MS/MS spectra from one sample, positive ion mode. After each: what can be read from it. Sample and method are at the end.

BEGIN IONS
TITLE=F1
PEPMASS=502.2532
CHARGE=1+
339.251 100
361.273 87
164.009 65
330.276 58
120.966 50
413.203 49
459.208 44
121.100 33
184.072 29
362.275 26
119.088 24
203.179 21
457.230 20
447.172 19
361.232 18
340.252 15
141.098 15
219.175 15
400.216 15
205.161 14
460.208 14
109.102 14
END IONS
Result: Composition C22H42NNaO8P+; not identified further. Class: Glycerophospholipids. This ion alone may not settle the call. (p = 0.95). Observed at 5.6 min.

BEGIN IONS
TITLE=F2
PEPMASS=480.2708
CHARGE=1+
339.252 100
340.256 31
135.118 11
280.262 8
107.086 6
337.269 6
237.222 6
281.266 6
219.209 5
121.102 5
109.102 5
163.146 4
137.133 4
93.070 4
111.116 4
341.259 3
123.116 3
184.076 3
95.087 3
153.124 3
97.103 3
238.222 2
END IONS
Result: Composition C22H43NO8P+; not identified further. Class: Glycerophospholipids. (p = 0.97). Observed at 5.6 min.

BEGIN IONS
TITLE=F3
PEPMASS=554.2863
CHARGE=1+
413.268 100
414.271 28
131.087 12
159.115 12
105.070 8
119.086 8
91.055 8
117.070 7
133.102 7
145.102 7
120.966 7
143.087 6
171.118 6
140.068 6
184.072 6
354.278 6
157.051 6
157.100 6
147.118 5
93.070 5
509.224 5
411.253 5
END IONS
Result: Level 4: C28H44NO8P | [M+H]+. Observed at 6.0 min.

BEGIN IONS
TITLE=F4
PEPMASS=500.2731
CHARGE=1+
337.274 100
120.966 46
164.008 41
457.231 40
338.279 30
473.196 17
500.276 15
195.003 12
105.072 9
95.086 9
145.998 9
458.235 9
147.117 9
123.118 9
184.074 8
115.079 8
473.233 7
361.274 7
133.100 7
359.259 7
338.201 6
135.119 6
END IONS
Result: Composition C23H44NNaO7P+; not identified further. Class: Glycerophospholipids. (p = 1.00). Observed at 5.5 min.

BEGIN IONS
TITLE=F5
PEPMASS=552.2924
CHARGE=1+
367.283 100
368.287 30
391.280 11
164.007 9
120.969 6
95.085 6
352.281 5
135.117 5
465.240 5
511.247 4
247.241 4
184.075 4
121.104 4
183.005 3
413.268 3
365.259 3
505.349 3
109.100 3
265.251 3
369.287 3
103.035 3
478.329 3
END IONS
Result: Composition C25H47NO10P+; not identified further. Class: Glycerophospholipids. (p = 0.98). Observed at 6.3 min.

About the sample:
Species: Homo sapiens
Mass spectrometer: maXis
Sample metadata: method: organic extract, maXis; material: gastrointestinal mucosal biopsy or stool
Dataset: Human dataset
MassIVE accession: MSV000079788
